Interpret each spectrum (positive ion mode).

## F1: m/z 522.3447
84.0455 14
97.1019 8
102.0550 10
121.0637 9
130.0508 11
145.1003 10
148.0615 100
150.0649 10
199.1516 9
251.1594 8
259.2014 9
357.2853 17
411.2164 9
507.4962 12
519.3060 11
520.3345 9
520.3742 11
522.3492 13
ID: The ion is C29H48NO7+. Estimated probability 0.91. RT = 3.9 min.
Peaks:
  m/z 84.0455 C4H6NO+
  m/z 97.1019 C7H13+
  m/z 102.0550 C4H8NO2+
  m/z 130.0508 C5H8NO3+
  m/z 148.0615 C5H10NO4+
  m/z 522.3492 C29H48NO7+ precursor

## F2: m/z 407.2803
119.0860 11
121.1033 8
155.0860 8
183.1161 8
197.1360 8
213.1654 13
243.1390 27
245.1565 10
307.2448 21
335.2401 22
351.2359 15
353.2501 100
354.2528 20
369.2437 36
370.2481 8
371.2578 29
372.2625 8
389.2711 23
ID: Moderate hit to 3-alpha-7-beta-12-keto, C1C(O)C2C(CC(=O)C3(C)C(C(C)CCC(=O)O)CCC23)C2(C)CCC(O)CC12; C24H38O5 as [M+H]+. The formula is firmer than the structure. RT = 3.7 min.
Peaks:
  m/z 119.0860 C9H11+
  m/z 213.1654 C16H21+ (C8H18O5 lost)
  m/z 307.2448 C23H31+ (CH8O5 lost)
  m/z 335.2401 C24H31O+ (H8O4 lost)
  m/z 353.2501 C24H33O2+ (3 H2O lost)
  m/z 371.2578 C24H35O3+ (2 H2O lost)
  m/z 389.2711 C24H37O4+ (H2O lost)

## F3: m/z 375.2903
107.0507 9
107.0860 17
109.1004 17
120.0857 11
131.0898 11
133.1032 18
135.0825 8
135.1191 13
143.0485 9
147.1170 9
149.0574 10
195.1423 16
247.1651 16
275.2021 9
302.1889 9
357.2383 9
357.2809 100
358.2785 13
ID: The ion is C24H39O3+. Likely class: Steroids and steroid derivatives. Estimated probability 0.98. RT = 4.6 min.
Peaks:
  m/z 107.0860 C8H11+
  m/z 147.1170 C11H15+
  m/z 275.2021 C18H27O2+ (C6H12O lost)
  m/z 357.2809 C24H37O2+ (H2O lost)

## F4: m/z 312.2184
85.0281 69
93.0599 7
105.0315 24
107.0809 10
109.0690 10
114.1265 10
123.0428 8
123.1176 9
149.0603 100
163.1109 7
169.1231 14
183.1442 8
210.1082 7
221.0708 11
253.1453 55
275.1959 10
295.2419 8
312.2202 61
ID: The ion is C17H30NO4+. Estimated probability 0.97. RT = 3.4 min.
Peaks:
  m/z 85.0281 C4H5O2+
  m/z 123.1176 C9H15+ (C8H15NO4 lost)
  m/z 149.0603 C9H9O2+ (C8H21NO2 lost)
  m/z 169.1231 C10H17O2+ (C7H13NO2 lost)
  m/z 253.1453 C14H21O4+ (C3H9N lost)
  m/z 312.2202 C17H30NO4+ precursor

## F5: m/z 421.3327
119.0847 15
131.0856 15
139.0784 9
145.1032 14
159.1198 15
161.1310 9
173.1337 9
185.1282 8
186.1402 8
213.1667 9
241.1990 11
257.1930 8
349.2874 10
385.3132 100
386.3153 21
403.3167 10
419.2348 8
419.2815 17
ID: The ion is C26H45O4+. Likely class: Steroids and steroid derivatives. Estimated probability 1.00. RT = 3.8 min.
Peaks:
  m/z 131.0856 C10H11+
  m/z 173.1337 C13H17+
  m/z 385.3132 C26H41O2+ (2 H2O lost)
Candidates, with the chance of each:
  Obeticholic acid, CCC1C(O)C2C3CCC(C(C)CCC(=O)O)C3(C)CCC2C2(C)CCC(O)CC12 as [M+H]+ 0.18
  CCC1(O)CC2CC(O)CCC2(C)C2CCC3(C)C(C(C)CCC(=O)O)CCC3C21 as [M+H]+ 0.10
  CC(CCC(O)CCO)C1CCC2C3C(O)CC4CC(O)CCC4(C)C3CC(O)C12C as [M+H-H2O]+ 0.03
  not listed 0.69

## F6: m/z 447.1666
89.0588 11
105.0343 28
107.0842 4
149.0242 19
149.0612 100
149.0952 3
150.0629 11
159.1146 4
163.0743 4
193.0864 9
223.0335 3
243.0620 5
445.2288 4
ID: The ion is C23H27O9+. This ion alone may not settle the call. Estimated probability 0.96. RT = 3.9 min.
Peaks:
  m/z 105.0343 C7H5O+
  m/z 149.0242 C8H5O3+
  m/z 149.0612 C9H9O2+
  m/z 193.0864 C11H13O3+

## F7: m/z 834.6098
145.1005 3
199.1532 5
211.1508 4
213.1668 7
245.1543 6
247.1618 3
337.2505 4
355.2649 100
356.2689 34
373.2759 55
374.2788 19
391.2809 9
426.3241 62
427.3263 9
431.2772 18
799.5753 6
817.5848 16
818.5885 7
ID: The ion is C48H84NO10+. Likely class: Steroids and steroid derivatives. Estimated probability 0.97. RT = 3.9 min.
Peaks:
  m/z 245.1543 C16H21O2+
  m/z 355.2649 C24H35O2+
  m/z 373.2759 C24H37O3+
  m/z 426.3241 C24H44NO5+
  m/z 431.2772 C33H35+
  m/z 799.5753 C48H79O9+ (H2O + NH3 lost)
  m/z 817.5848 C48H81O10+ (NH3 lost)

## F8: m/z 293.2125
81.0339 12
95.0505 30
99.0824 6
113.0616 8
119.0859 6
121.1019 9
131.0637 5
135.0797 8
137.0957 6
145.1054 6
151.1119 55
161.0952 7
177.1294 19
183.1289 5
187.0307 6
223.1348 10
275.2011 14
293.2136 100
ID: The ion is C18H29O3+. Estimated probability 0.92. RT = 4.9 min.
Peaks:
  m/z 81.0339 C5H5O+
  m/z 95.0505 C6H7O+ (C12H22O2 lost)
  m/z 119.0859 C9H11+ (C9H18O3 lost)
  m/z 121.1019 C9H13+ (C9H16O3 lost)
  m/z 137.0957 C9H13O+ (C9H16O2 lost)
  m/z 151.1119 C10H15O+ (C8H14O2 lost)
  m/z 223.1348 C13H19O3+ (C5H10 lost)
  m/z 275.2011 C18H27O2+ (H2O lost)
  m/z 293.2136 C18H29O3+ precursor
Candidates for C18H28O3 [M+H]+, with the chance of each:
  Mueggelone, CCC=CCC1OC1C=CC1CCCCCCCC(=O)O1 0.16
  not listed 0.84

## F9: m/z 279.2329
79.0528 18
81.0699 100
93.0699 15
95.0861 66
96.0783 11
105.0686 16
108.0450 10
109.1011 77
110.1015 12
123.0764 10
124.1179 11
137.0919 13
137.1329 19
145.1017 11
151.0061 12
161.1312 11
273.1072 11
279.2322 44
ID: The ion is C18H31O2+. Estimated probability 1.00. RT = 5.1 min.
Peaks:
  m/z 81.0699 C6H9+ (C12H22O2 lost)
  m/z 93.0699 C7H9+ (C11H22O2 lost)
  m/z 95.0861 C7H11+ (C11H20O2 lost)
  m/z 109.1011 C8H13+ (C10H18O2 lost)
  m/z 137.1329 C10H17+ (C8H14O2 lost)
  m/z 145.1017 C11H13+ (C7H18O2 lost)
  m/z 279.2322 C18H31O2+ precursor

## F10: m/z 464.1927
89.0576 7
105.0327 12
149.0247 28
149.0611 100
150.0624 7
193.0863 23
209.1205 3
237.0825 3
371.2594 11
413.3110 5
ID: Ion C23H30NO9+, likely [M+NH4]+ of C23H26O9; structure open. Estimated probability 0.95. RT = 3.9 min.
Peaks:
  m/z 149.0247 C8H5O3+
  m/z 149.0611 C9H9O2+
  m/z 193.0863 C11H13O3+
Candidates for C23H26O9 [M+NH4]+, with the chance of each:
  O=C(OCCOCCOC(=O)c1ccccc1C(=O)OCCOCCO)c1ccccc1 (in silico) 0.23
  not listed 0.77

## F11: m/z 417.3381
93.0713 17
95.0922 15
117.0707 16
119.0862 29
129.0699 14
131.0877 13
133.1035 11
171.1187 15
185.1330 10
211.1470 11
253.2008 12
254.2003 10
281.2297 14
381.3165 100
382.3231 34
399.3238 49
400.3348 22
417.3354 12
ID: The ion is C27H45O3+. Likely class: Steroids and steroid derivatives. Estimated probability 1.00. RT = 4.0 min.
Peaks:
  m/z 93.0713 C7H9+
  m/z 117.0707 C9H9+
  m/z 119.0862 C9H11+
  m/z 129.0699 C10H9+
  m/z 185.1330 C14H17+
  m/z 381.3165 C27H41O+ (2 H2O lost)
  m/z 382.3231 C27H42O+•
  m/z 400.3348 C27H44O2+•
  m/z 417.3354 C27H45O3+ precursor
Candidates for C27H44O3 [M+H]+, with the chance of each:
  Calcitriol, C=C1C(=CC=C2CCCC3(C)C2CCC3C(C)CCCC(C)(C)O)CC(O)CC1O 0.30
  Secalciferol, C=C1CCC(O)CC1=CC=C1CCCC2(C)C1CCC2C(C)CCC(O)C(C)(C)O 0.08
  5alpha,8alpha-epidioxycholest-6-en-3beta-ol, CC(C)CCCC(C)C1CCC2C1(C)CCC1C23C=CC2(CC(O)CCC12C)OO3 0.07
  not listed 0.55

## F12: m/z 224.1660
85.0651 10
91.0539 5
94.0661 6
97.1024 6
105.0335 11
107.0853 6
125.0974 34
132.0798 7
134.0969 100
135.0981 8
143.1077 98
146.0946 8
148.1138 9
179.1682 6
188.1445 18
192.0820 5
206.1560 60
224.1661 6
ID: Ion C13H22NO2+, likely [M+H]+ of C13H21NO2; structure open. Estimated probability 0.94. RT = 3.5 min.
Peaks:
  m/z 85.0651 C5H9O+ (C8H13NO lost)
  m/z 91.0539 C7H7+ (C6H15NO2 lost)
  m/z 94.0661 C6H8N+ (C7H14O2 lost)
  m/z 97.1024 C7H13+ (C6H9NO2 lost)
  m/z 105.0335 C7H5O+ (C6H17NO lost)
  m/z 107.0853 C8H11+ (C5H11NO2 lost)
  m/z 125.0974 C8H13O+ (C5H9NO lost)
  m/z 134.0969 C9H12N+ (C4H10O2 lost)
  m/z 143.1077 C8H15O2+ (C5H7N lost)
  m/z 188.1445 C13H18N+ (2 H2O lost)
  m/z 224.1661 C13H22NO2+ precursor

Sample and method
Organism or sample type: Homo sapiens
MS platform: maXis
Preparation in this study: Stool extracted with 90% ethanol, diluted 2x, injected in 50% methanol; C18 reversed-phase UHPLC, Bruker maXis Impact QTOF, positive mode LC-MS/MS.
Study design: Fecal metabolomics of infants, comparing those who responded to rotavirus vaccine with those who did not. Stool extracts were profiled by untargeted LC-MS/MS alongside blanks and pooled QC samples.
Cesarean delivery: Yes
Treatment: antibiotic use: <1 month
Extract: 90% ethanol
Clinical group: rotavirus vaccine responder
Material: stool
Title: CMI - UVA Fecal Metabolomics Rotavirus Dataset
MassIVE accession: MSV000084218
